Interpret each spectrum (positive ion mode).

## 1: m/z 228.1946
55.0542 / 146 (C4H7+)
67.0540 / 263 (C5H7+)
69.0696 / 202 (C5H9+)
81.0694 / 423 (C6H9+)
83.0850 / 492 (C6H11+)
93.0694 / 121 (C7H9+)
95.0850 / 999 (C7H11+)
97.0643 / 102 (C6H9O+)
97.1006 / 290 (C7H13+)
107.0849 / 80 (C8H11+)
109.1006 / 700 (C8H13+)
111.0798 / 115 (C7H11O+)
119.0848 / 158 (C9H11+)
123.1162 / 104 (C9H15+)
133.1004 / 207 (C10H13+ (C3H13NO2 lost))
137.0954 / 109
147.1160 / 111 (C11H15+ (C2H11NO2 lost))
151.1473 / 124 (C11H19+ (C2H7NO2 lost))
175.1472 / 702 (C13H19+ (2 H2O + NH3 lost))
193.1576 / 350 (C13H21O+ (H2O + NH3 lost))
211.1680 / 125 (C13H23O2+ (NH3 lost))
228.1951 / 133 (C13H26NO2+ precursor)
Annotation: The ion is C13H26NO2+. Estimated probability 1.00. Retention time: 8.9 min.

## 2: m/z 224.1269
58.0651 / 103 (C3H8N+)
60.0807 / 67 (C3H10N+)
79.0538 / 81 (C6H7+)
89.0592 / 17
91.0536 / 23 (C7H7+)
93.0694 / 232 (C7H9+)
101.9492 / 11
113.9629 / 9
119.0485 / 24 (C8H7O+)
121.0641 / 190 (C8H9O+)
141.9581 / 9
155.9737 / 24
156.9814 / 11
159.9681 / 9
164.1053 / 42 (C10H14NO+ (C2H4O2 lost))
165.0537 / 432 (C9H9O3+ (C3H9N lost))
177.9556 / 18
192.1100 / 18
200.9714 / 24
224.1269 / 999 (C12H18NO3+ precursor)
Annotation: The ion is C12H18NO3+. Estimated probability 1.00. Retention time: 8.9 min.

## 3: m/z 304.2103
81.0694 / 85 (C6H9+)
90.9759 / 61
95.0850 / 71 (C7H11+)
97.0643 / 92 (C6H9O+)
107.0485 / 176 (C7H7O+)
111.0435 / 120 (C6H7O2+)
121.1004 / 75 (C9H13+)
131.0848 / 110 (C10H11+)
135.1162 / 57 (C10H15+)
145.1003 / 203 (C11H13+)
149.0953 / 128 (C10H13O+)
163.1107 / 164 (C11H15O+)
167.1420 / 150 (C11H19O+)
173.0951 / 222 (C12H13O+)
191.1055 / 999 (C12H15O2+)
195.1369 / 143 (C12H19O2+)
205.1211 / 124 (C13H17O2+ (C2H13NO3 lost))
218.1970 / 55
223.1316 / 812 (C13H19O3+ (C2H11NO2 lost))
227.1264 / 62 (C12H19O4+ (C3H11NO lost))
241.1419 / 586 (C13H21O4+ (C2H9NO lost))
255.1574 / 290 (C14H23O4+ (CH7NO lost))
Annotation: Likely formula C15H26O5 ([M+NH4]+, ion C15H30NO5+). Estimated probability 0.97. Retention time: 9.0 min.

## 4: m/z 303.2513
55.0542 / 174 (C4H7+)
67.0539 / 207 (C5H7+)
69.0696 / 469 (C5H9+)
81.0694 / 427 (C6H9+)
83.0850 / 415 (C6H11+)
95.0850 / 551 (C7H11+)
97.1007 / 392 (C7H13+)
107.0848 / 191 (C8H11+)
109.1007 / 317 (C8H13+)
111.1162 / 184 (C8H15+)
119.0848 / 218 (C9H11+)
121.1004 / 298 (C9H13+)
123.1160 / 237 (C9H15+)
133.1005 / 323 (C10H13+)
135.1161 / 248 (C10H15+)
137.1318 / 195 (C10H17+)
147.1159 / 227 (C11H15+)
151.1470 / 189 (C11H19+)
161.1315 / 233 (C12H17+)
165.1264 / 298
217.1938 / 999 (C16H25+ (CH10O4 lost))
235.2043 / 839 (C16H27O+ (CH8O3 lost))
Annotation: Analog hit: Nephrosteranic acid | CCCCCCCCCCCC1OC(=O)C(C)C1C(=O)O | [M+H]+ | delta +4.0313 | +H4. 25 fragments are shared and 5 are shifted. That gives C17H34O4 ([M+H]+). The scaffold is a hypothesis. Retention time: 9.0 min.

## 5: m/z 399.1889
67.0539 / 17
81.0694 / 27
93.0694 / 20
95.0850 / 33
107.0849 / 27
109.1007 / 31
113.0952 / 22
121.1005 / 23
123.0797 / 17
125.0955 / 30
133.1004 / 17
235.1288 / 27
327.1904 / 28
345.2024 / 75
361.1983 / 31
363.2121 / 828 (C19H32NaO5+ (HCl lost))
399.1882 / 999 (C19H33ClNaO5+ precursor)
Annotation: Likely formula C19H33ClO5 ([M+Na]+, ion C19H33ClNaO5+). Estimated probability 0.92. Retention time: 9.0 min.

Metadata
Source given for the study: environmental samples
Extract: PPL solid-phase extraction
Method: laboratory 30
Material: algae extract
Study: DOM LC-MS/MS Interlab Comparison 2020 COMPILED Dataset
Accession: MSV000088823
